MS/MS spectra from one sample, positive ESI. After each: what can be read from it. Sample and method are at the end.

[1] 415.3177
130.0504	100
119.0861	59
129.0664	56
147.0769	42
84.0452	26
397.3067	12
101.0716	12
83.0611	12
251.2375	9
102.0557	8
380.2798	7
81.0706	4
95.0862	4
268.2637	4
Ion C22H43N2O5+, likely [M+H]+ of C22H42N2O5; structure open. Likely class: Carboxylic acids and derivatives. Estimated probability 0.99. Eluted at 880 s.
Annotated peaks: 397.3067 C22H41N2O4+ loss of H2O; 251.2375 C17H31O+; 147.0769 C5H11N2O3+; 130.0504 C5H8NO3+; 129.0664 C5H9N2O2+; 119.0861 C9H11+; 102.0557 C4H8NO2+; 101.0716 C4H9N2O+; 84.0452 C4H6NO+; 83.0611 C4H7N2+; 81.0706 C6H9+
Structure candidates for C22H42N2O5 [M+H]+, most likely first: CCCCCCCCCCCCCCC(O)CC(=O)NC(CCC(N)=O)C(=O)O (in silico), p=0.14; other, p=0.86

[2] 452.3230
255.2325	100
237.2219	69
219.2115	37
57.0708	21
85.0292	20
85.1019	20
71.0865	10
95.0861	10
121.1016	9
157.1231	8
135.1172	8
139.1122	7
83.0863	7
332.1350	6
Ion C22H46NO8+, likely [M+NH4]+ of C22H42O8; structure open. Likely class: Fatty Acyls. Estimated probability 0.96. Eluted at 880 s.
Annotated peaks: 255.2325 C16H31O2+; 237.2219 C16H29O+; 219.2115 C16H27+; 157.1231 C9H17O2+; 139.1122 C9H15O+; 135.1172 C10H15+; 121.1016 C9H13+; 95.0861 C7H11+; 85.1019 C6H13+; 85.0292 C4H5O2+; 83.0863 C6H11+; 71.0865 C5H11+; 57.0708 C4H9+

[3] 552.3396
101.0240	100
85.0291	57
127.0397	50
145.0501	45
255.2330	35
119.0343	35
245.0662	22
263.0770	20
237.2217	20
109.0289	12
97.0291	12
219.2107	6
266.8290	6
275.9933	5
Ion C26H50NO11+, likely [M+NH4]+ of C26H46O11; structure open. Estimated probability 0.98. Eluted at 882 s.
Annotated peaks: 263.0770 C10H15O8+; 255.2330 C16H31O2+; 245.0662 C10H13O7+; 237.2217 C16H29O+; 219.2107 C16H27+; 145.0501 C6H9O4+; 127.0397 C6H7O3+; 119.0343 C4H7O4+; 109.0289 C6H5O2+; 101.0240 C4H5O3+; 97.0291 C5H5O2+; 85.0291 C4H5O2+

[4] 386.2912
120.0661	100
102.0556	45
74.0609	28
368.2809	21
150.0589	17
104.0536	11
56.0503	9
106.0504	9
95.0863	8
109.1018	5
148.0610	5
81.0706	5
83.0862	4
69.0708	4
Ion C21H40NO5+, likely [M+H]+ of C21H39NO5; structure open. Likely class: Carboxylic acids and derivatives. Estimated probability 0.94. Eluted at 882 s.
Annotated peaks: 368.2809 C21H38NO4+ loss of H2O; 148.0610 C5H10NO4+; 120.0661 C4H10NO3+; 109.1018 C8H13+; 106.0504 C3H8NO3+; 102.0556 C4H8NO2+; 95.0863 C7H11+; 81.0706 C6H9+; 74.0609 C3H8NO+; 56.0503 C3H6N+

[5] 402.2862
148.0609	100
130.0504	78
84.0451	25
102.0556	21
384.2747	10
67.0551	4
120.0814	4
Ion C21H40NO6+, likely [M+H]+ of C21H39NO6; structure open. Likely class: Carboxylic acids and derivatives. Estimated probability 0.98. Eluted at 884 s.
Annotated peaks: 148.0609 C5H10NO4+; 130.0504 C5H8NO3+; 102.0556 C4H8NO2+; 84.0451 C4H6NO+
Structure candidates for C21H39NO6 [M+H]+, most likely first: 3-hydroxyhexadecanoyl glutamic acid, CCCCCCCCCCCCCC(O)CC(=O)NC(CCC(=O)O)C(=O)O (in silico), p=0.11; 2-(16-hydroxyhexadecanoylamino)pentanedioic acid, O=C(O)CCC(NC(=O)CCCCCCCCCCCCCCCO)C(=O)O, p=0.09; other, p=0.80

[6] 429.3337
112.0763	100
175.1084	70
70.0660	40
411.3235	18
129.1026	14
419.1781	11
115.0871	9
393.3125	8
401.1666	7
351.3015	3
Ion C23H45N2O5+, likely [M+H]+ of C23H44N2O5; structure open. Likely class: Carboxylic acids and derivatives. Estimated probability 0.98. Eluted at 885 s.
Annotated peaks: 411.3235 C23H43N2O4+ loss of H2O; 393.3125 C23H41N2O3+ loss of 2 H2O; 175.1084 C7H15N2O3+; 129.1026 C6H13N2O+; 115.0871 C5H11N2O+; 112.0763 C6H10NO+; 70.0660 C4H8N+
Structure candidates for C23H44N2O5 [M+H]+, most likely first: CCCCCCCCCCCCCC(O)CC(=O)NC(CCCNC(C)=O)C(=O)O (in silico), p=0.10; CCCCCCCCCCCCCC(O)CC(=O)NCCCC(NC(C)=O)C(=O)O (in silico), p=0.05; other, p=0.85

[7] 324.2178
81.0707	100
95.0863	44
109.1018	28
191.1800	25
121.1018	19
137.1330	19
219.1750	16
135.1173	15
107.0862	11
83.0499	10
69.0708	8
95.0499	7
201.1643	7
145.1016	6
Ion formula C18H30NO4+; adduct and structure open. Likely class: Prenol lipids. Estimated probability 1.00. Eluted at 885 s.
Annotated peaks: 219.1750 C15H23O+; 201.1643 C15H21+; 191.1800 C14H23+; 145.1016 C11H13+; 137.1330 C10H17+; 135.1173 C10H15+; 121.1018 C9H13+; 109.1018 C8H13+; 107.0862 C8H11+; 95.0863 C7H11+; 95.0499 C6H7O+; 83.0499 C5H7O+; 81.0707 C6H9+; 69.0708 C5H9+

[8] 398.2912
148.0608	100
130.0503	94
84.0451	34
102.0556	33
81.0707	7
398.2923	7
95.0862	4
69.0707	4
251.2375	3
Ion formula C22H40NO5+; adduct and structure open. Likely class: Carboxylic acids and derivatives. Estimated probability 1.00. Eluted at 885 s.
Annotated peaks: 398.2923 C22H40NO5+ (precursor); 148.0608 C5H10NO4+; 130.0503 C5H8NO3+; 102.0556 C4H8NO2+; 95.0862 C7H11+; 84.0451 C4H6NO+; 81.0707 C6H9+

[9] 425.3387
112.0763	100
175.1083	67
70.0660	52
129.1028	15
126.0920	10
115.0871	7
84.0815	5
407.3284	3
Ion formula C24H45N2O4+; adduct and structure open. Likely class: Carboxylic acids and derivatives. Estimated probability 0.99. Eluted at 887 s.
Annotated peaks: 175.1083 C7H15N2O3+; 129.1028 C6H13N2O+; 126.0920 C7H12NO+; 115.0871 C5H11N2O+; 112.0763 C6H10NO+; 84.0815 C5H10N+; 70.0660 C4H8N+

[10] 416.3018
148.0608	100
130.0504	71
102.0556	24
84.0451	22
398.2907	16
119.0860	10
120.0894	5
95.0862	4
Ion C22H42NO6+, likely [M+H]+ of C22H41NO6; structure open. Likely class: Carboxylic acids and derivatives. Estimated probability 0.99. Eluted at 888 s.
Annotated peaks: 398.2907 C22H40NO5+ loss of H2O; 148.0608 C5H10NO4+; 130.0504 C5H8NO3+; 119.0860 C9H11+; 102.0556 C4H8NO2+; 95.0862 C7H11+; 84.0451 C4H6NO+
Structure candidates for C22H41NO6 [M+H]+, most likely first: CCCCCCCCCCCCCCC(O)CC(=O)NC(CCC(=O)O)C(=O)O (in silico), p=0.19; other, p=0.81

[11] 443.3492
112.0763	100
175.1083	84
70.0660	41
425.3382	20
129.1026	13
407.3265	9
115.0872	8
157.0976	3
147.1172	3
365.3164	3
Ion C24H47N2O5+, likely [M+H]+ of C24H46N2O5; structure open. Likely class: Carboxylic acids and derivatives. Estimated probability 0.98. Eluted at 889 s.
Annotated peaks: 425.3382 C24H45N2O4+ loss of H2O; 175.1083 C7H15N2O3+; 129.1026 C6H13N2O+; 115.0872 C5H11N2O+; 112.0763 C6H10NO+; 70.0660 C4H8N+
Structure candidates for C24H46N2O5 [M+H]+, most likely first: CCCCCCCCCCCCCCC(O)CC(=O)NCCCC(NC(C)=O)C(=O)O (in silico), p=0.11; CCCCCCCCCCCCCCC(O)CC(=O)NC(CCCNC(C)=O)C(=O)O (in silico), p=0.10; other, p=0.79

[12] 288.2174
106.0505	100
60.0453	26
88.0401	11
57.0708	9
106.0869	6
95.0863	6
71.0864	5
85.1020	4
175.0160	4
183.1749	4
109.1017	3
C15H29NO4, [M+H]+, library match (level 2). SMILES CCCCCCCCCCCC(=O)NC(CO)C(=O)O Chain, branch and double-bond positions are not determined. Eluted at 891 s.
Annotated peaks: 183.1749 C12H23O+; 109.1017 C8H13+; 106.0869 C4H12NO2+; 106.0505 C3H8NO3+; 95.0863 C7H11+; 88.0401 C3H6NO2+; 85.1020 C6H13+; 71.0864 C5H11+; 60.0453 C2H6NO+; 57.0708 C4H9+

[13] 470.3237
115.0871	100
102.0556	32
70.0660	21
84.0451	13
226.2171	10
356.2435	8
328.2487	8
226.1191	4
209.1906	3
Ion C24H44N3O6+, likely [M+H]+ of C24H43N3O6; structure open. Estimated probability 0.92. Eluted at 895 s.
Annotated peaks: 356.2435 C19H34NO5+; 328.2487 C18H34NO4+; 226.2171 C14H28NO+; 115.0871 C5H11N2O+; 102.0556 C4H8NO2+; 84.0451 C4H6NO+; 70.0660 C4H8N+

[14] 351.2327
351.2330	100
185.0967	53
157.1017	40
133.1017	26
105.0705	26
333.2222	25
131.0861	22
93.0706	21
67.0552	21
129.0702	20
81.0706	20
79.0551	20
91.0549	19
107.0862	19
Ion formula C24H31O2+; adduct and structure open. Estimated probability 1.00. Eluted at 898 s.
Annotated peaks: 351.2330 C24H31O2+ (precursor); 333.2222 C24H29O+ loss of H2O; 185.0967 C13H13O+; 157.1017 C12H13+; 133.1017 C10H13+; 131.0861 C10H11+; 129.0702 C10H9+; 107.0862 C8H11+; 105.0705 C8H9+; 93.0706 C7H9+; 91.0549 C7H7+; 81.0706 C6H9+; 79.0551 C6H7+; 67.0552 C5H7+

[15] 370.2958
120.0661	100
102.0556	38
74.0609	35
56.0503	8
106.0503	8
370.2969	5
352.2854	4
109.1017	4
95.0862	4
C21H39NO4, seen as [M+H]+: FA 17:1 amide of threonine. The chain is known only by its carbons and double bonds. Compound class: N-acyl amide. Eluted at 900 s.
Annotated peaks: 370.2969 C21H40NO4+ (precursor); 352.2854 C21H38NO3+ loss of H2O; 120.0661 C4H10NO3+; 109.1017 C8H13+; 102.0556 C4H8NO2+; 95.0862 C7H11+; 74.0609 C3H8NO+; 56.0503 C3H6N+

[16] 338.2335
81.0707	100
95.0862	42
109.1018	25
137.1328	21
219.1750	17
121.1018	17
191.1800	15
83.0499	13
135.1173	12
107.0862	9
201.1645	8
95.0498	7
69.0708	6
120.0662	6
Ion formula C19H32NO4+; adduct and structure open. Estimated probability 1.00. Eluted at 900 s.
Annotated peaks: 219.1750 C15H23O+; 201.1645 C15H21+; 191.1800 C14H23+; 137.1328 C10H17+; 135.1173 C10H15+; 121.1018 C9H13+; 120.0662 C4H10NO3+; 109.1018 C8H13+; 107.0862 C8H11+; 95.0862 C7H11+; 95.0498 C6H7O+; 83.0499 C5H7O+; 81.0707 C6H9+; 69.0708 C5H9+

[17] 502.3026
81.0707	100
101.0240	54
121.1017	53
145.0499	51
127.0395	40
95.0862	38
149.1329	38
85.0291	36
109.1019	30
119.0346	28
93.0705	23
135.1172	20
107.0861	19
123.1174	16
Ion C25H44NO9+, likely [M+NH4]+ of C25H40O9; structure open. Estimated probability 0.99. Eluted at 900 s.
Annotated peaks: 149.1329 C11H17+; 145.0499 C6H9O4+; 135.1172 C10H15+; 127.0395 C6H7O3+; 123.1174 C9H15+; 121.1017 C9H13+; 119.0346 C4H7O4+; 109.1019 C8H13+; 107.0861 C8H11+; 101.0240 C4H5O3+; 95.0862 C7H11+; 93.0705 C7H9+; 85.0291 C4H5O2+; 81.0707 C6H9+

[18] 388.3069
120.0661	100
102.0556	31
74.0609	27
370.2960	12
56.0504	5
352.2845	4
Ion C21H42NO5+, likely [M+H]+ of C21H41NO5; structure open. Likely class: Carboxylic acids and derivatives. Estimated probability 0.98. Eluted at 901 s.
Annotated peaks: 370.2960 C21H40NO4+ loss of H2O; 120.0661 C4H10NO3+; 102.0556 C4H8NO2+; 74.0609 C3H8NO+; 56.0504 C3H6N+

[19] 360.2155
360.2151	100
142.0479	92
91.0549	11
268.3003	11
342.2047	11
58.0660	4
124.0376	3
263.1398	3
Ion C19H31NNaO4+, likely [M+Na]+ of C19H31NO4; structure open. Estimated probability 0.96. Eluted at 901 s.
Annotated peaks: 360.2151 C19H31NNaO4+ (precursor); 342.2047 C19H29NNaO3+ loss of H2O; 142.0479 C4H9NNaO3+; 91.0549 C7H7+; 58.0660 C3H8N+

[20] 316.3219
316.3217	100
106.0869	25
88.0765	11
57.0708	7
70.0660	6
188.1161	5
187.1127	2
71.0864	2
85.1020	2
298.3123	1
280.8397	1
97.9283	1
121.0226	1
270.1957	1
Ion formula C19H42NO2+; adduct and structure open. Estimated probability 1.00. Eluted at 902 s.
Annotated peaks: 316.3217 C19H42NO2+ (precursor); 298.3123 C19H40NO+ loss of H2O; 85.1020 C6H13+; 71.0864 C5H11+; 57.0708 C4H9+

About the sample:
Organism or sample type: Bacillus amyloliquefaciens
Mass spectrometer: Q Exactive
Preparation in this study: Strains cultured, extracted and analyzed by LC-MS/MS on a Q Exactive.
Strain: GZYCT-4
Title: Tiny Earth JGI strains Batch 1
Tags: Tiny Earth, JGI, Antibiotic Discovery
